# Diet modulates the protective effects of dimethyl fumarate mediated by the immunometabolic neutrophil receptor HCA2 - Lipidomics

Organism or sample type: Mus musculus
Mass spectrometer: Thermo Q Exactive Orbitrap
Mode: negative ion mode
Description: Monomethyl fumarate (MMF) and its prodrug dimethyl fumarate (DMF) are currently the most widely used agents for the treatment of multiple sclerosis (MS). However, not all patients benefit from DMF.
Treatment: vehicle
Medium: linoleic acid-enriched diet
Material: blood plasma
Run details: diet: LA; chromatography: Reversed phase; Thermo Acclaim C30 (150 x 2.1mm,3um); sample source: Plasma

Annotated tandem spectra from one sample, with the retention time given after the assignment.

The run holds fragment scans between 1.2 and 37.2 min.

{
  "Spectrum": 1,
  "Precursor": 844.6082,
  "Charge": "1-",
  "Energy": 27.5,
  "peaks": {"91.9731": 26, "91.9793": 8, "224.0701": [5, "C7H15NO5P-"], "224.8881": 4, "279.2331": [48, "C18H31O2-"], "281.2488": [100, "C18H33O2-"], "283.2640": [11, "C18H35O2-"], "295.2642": [66, "C19H35O2-"], "297.2799": [5, "C19H37O2-"], "307.2653": [12, "C20H35O2-"], "393.8127": 5, "556.8232": 6, "784.5897": [10, "C44H83NO8P- (loss of C2H4O2)"]}
}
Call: [M+HCOO]- of PC 18:1_19:1, C45H86NO8P (rule-based lipid annotation). RT 11.71 min.

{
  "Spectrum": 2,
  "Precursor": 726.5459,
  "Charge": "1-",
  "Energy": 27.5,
  "peaks": {"51.0406": 3, "77.9094": 4, "91.9767": 16, "253.2158": [4, "C16H29O2-"], "279.2319": [4, "C18H31O2-"], "281.2487": [100, "C18H33O2-"], "444.2885": 4, "454.7263": 4, "462.2973": [9, "C23H45NO6P-"], "592.7646": 3}
}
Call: [M-H]- of PE O-36:3, C41H78NO7P. RT 12.44 min.

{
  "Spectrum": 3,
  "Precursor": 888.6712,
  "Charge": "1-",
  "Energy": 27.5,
  "peaks": {"91.0572": 10, "91.9735": 41, "140.8396": 9, "175.8665": 9, "211.1090": 11, "220.7935": 12, "231.1306": 10, "281.2487": [100, "C18H33O2-"], "339.3279": [42, "C22H43O2-"], "342.3130": 11, "541.5601": [11, "C35H73O3-"], "790.6596": [12, "C48H88NO7- (loss of CH7O3P)"]}
}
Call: Ion C49H95NO10P-, likely [M+HCOO]- of C48H94NO8P; structure open. Likely class: Glycerophospholipids. RT 16.88 min.

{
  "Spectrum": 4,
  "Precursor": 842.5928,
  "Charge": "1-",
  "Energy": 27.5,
  "peaks": {"84.0851": 3, "91.9775": 10, "113.9291": 3, "168.0447": 4, "269.2493": [28, "C17H33O2-"], "279.2377": 3, "283.2644": [12, "C18H35O2-"], "291.2328": [20, "C19H31O2-"], "305.2489": [100, "C20H33O2-"], "494.3253": [5, "C24H49NO7P-"], "782.5812": 4}
}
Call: Lipid: PC 37:3 (C45H84NO8P, [M+HCOO]-). RT 11.33 min.

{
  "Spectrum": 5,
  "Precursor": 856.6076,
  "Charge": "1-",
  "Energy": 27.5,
  "peaks": {"91.9753": 4, "168.0440": [5, "C4H11NO4P-"], "224.0695": 3, "255.2329": 4, "279.2329": [13, "C18H31O2-"], "281.2487": [18, "C18H33O2-"], "283.2643": [37, "C18H35O2-"], "305.2487": [100, "C20H33O2-"], "307.2644": [29, "C20H35O2-"], "309.2796": [5, "C20H37O2-"], "333.2801": 4, "508.3424": [5, "C25H51NO7P-"], "796.5842": [8, "C45H83NO8P- (loss of C2H4O2)"]}
}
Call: Lipid: PC 38:3 (C46H86NO8P, [M+HCOO]-). RT 11.65 min.

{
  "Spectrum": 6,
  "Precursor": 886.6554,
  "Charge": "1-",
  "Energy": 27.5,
  "peaks": {"83.0327": 13, "91.9758": 89, "281.2485": [100, "C18H33O2-"], "309.2800": [21, "C20H37O2-"], "337.3107": [35, "C22H41O2-"]}
}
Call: Ion formula C49H93NO10P-; adduct and structure open. Likely class: Glycerophospholipids. RT 15.25 min.

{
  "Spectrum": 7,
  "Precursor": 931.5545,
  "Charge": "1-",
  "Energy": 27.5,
  "peaks": {"91.9723": 50, "91.9789": 38, "152.9971": 9, "241.0125": 36, "245.8677": 9, "281.2493": 31, "283.2655": [20, "C18H35O2-"], "315.7084": 11, "419.2580": 21, "581.3097": 13, "863.5662": 100}
}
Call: [M-H+HCOONa]- of PI 36:1, C45H85O13P. This ion alone may not settle the call. RT 11.55 min.

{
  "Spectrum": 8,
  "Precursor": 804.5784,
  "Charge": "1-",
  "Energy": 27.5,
  "peaks": {"69.0012": 8, "91.9766": 34, "127.1353": 9, "140.9824": 11, "165.9580": 9, "168.0436": [10, "C4H11NO4P-"], "174.8361": 8, "255.2332": [43, "C16H31O2-"], "269.2484": [12, "C17H33O2-"], "281.2489": [100, "C18H33O2-"], "284.9697": 10, "594.6877": 10, "744.6076": 16}
}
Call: [M+HCOO]- of PC 34:1, C42H82NO8P. RT 13.19 min.

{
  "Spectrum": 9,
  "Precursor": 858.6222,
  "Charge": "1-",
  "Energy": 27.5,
  "peaks": {"78.9595": 3, "91.9773": 9, "168.0442": [9, "C4H11NO4P-"], "224.0721": 3, "244.1520": 3, "279.2336": [11, "C18H31O2-"], "281.2487": [100, "C18H33O2-"], "283.2638": [12, "C18H35O2-"], "305.2487": [7, "C20H33O2-"], "306.2532": 7, "307.2644": [35, "C20H35O2-"], "309.2803": [47, "C20H37O2-"], "311.2946": 4, "335.2946": 3, "534.3620": 3, "540.9553": 3, "657.0690": 3, "798.6445": 15}
}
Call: Ion C47H89NO10P-, likely [M+HCOO]- of C46H88NO8P; structure open. Likely class: Glycerophospholipids. RT 13.12 min.

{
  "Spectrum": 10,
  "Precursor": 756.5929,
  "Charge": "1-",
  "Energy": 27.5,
  "peaks": {"62.0646": 6, "75.8865": 7, "91.9752": 32, "144.1806": 7, "190.2127": 7, "201.1741": 9, "253.2167": [14, "C16H29O2-"], "281.2489": [100, "C18H33O2-"], "400.0063": 7, "458.7456": 8, "460.3894": 8, "492.3456": [9, "C25H51NO6P-"], "584.3708": 9, "626.3526": 8}
}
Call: Ion C43H83NO7P-, likely [M-H]- of C43H84NO7P; structure open. Likely class: Glycerophospholipids. RT 14.89 min.

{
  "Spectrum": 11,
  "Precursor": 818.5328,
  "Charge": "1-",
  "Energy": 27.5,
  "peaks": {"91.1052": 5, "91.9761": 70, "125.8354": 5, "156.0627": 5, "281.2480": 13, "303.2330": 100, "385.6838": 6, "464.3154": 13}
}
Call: [M-H+HCOONa]- of PE O-38:5, C43H78NO7P. This ion alone may not settle the call. RT 12.56 min.

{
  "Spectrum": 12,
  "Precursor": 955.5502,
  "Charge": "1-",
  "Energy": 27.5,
  "peaks": {"67.0116": 12, "81.8834": 14, "91.9750": 69, "152.9973": 19, "223.0020": 17, "241.0136": 44, "283.2650": [50, "C18H35O2-"], "305.2489": 66, "417.3329": 14, "419.2585": 29, "453.4411": 14, "581.3112": 25, "781.1948": 16, "853.3439": 13, "887.5661": 100}
}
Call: [M-H+HCOONa]- of PI 38:3, C47H85O13P. This ion alone may not settle the call. RT 11.15 min.

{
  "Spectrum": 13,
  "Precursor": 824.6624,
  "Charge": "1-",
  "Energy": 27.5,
  "peaks": {"59.0137": [92, "C2H3O2-"], "67.0013": 19, "70.8805": 16, "71.0139": [85, "C3H3O2-"], "89.0251": [100, "C3H5O3-"], "91.9733": 65, "101.0257": [51, "C4H5O3-"], "106.9703": 21, "113.0260": [21, "C5H5O3-"], "119.0364": [54, "C4H7O4-"], "281.2489": [22, "C18H33O2-"], "335.3336": [25, "C23H43O-"], "405.1107": 30, "597.4318": 26, "644.6013": [55, "C42H78NO3-"], "662.6083": [36, "C42H80NO4-"], "713.8805": 25}
}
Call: Ion C48H90NO9-, likely [M-H]- of C48H91NO9; structure open. RT 14.83 min.

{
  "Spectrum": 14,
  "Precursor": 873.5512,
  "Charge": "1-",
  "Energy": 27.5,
  "peaks": {"89.0252": [27, "C3H5O3-"], "91.9751": 55, "150.8389": 11, "152.9971": [32, "C3H6O5P-"], "223.0022": [23, "C6H8O7P-"], "236.0336": 11, "241.0124": [100, "C6H10O8P-"], "269.2485": [64, "C17H33O2-"], "283.2639": [52, "C18H35O2-"], "291.2332": [81, "C19H31O2-"], "305.2488": [86, "C20H33O2-"], "405.2414": 22, "544.5563": 15, "550.8940": 12, "567.2889": 21, "775.3354": 19, "873.5519": [86, "precursor"]}
}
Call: phosphatidylinositol; PI 37:3; C46H83O13P; [M-H]-. RT 10.08 min.

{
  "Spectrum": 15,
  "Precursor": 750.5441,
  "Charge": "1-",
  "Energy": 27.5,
  "peaks": {"78.0776": 17, "91.9718": 28, "91.9778": 44, "173.8800": 14, "224.9683": 15, "231.2121": [18, "C17H27-"], "235.2005": 15, "255.7674": 17, "285.2578": [28, "C21H33-"], "305.2496": [44, "C20H33O2-"], "329.2488": [100, "C22H33O2-"], "331.2664": [15, "C22H35O2-"], "438.3000": [30, "C21H45NO6P-"], "585.9679": 15}
}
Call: Ion C43H77NO7P-, likely [M-H]- of C43H78NO7P; structure open. Likely class: Glycerophospholipids. RT 11.43 min.

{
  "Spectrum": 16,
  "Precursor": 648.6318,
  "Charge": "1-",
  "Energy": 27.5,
  "peaks": {"91.9717": 7, "91.9770": 19, "108.9178": 6, "239.2383": [23, "C16H31O-"], "300.2904": [11, "C18H38NO2-"], "347.3320": [17, "C24H43O-"], "364.3585": [11, "C24H46NO-"], "365.3443": [15, "C24H45O2-"], "390.3745": [100, "C26H48NO-"], "406.3688": [20, "C26H48NO2-"], "544.6760": 8, "600.6077": [28, "C41H78NO- (loss of CH4O2)"], "616.6039": [24, "C41H78NO2- (loss of CH4O)"], "648.6295": [86, "precursor"]}
}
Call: Ion formula C42H82NO3-; adduct and structure open. Likely class: Sphingolipids. RT 17.03 min.

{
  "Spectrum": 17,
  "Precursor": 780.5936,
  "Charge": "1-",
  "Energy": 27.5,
  "peaks": {"91.9751": 11, "105.1200": 2, "140.0140": 4, "303.2339": [7, "C20H31O2-"], "305.2485": [29, "C20H33O2-"], "305.2749": 2, "333.2801": [100, "C22H37O2-"], "348.2710": 2, "446.3089": [5, "C23H45NO5P-"], "464.3184": [10, "C23H47NO6P-"], "655.5046": 3}
}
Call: Ion C45H83NO7P-, likely [M-H]- of C45H84NO7P; structure open. Likely class: Glycerophospholipids. RT 15.52 min.
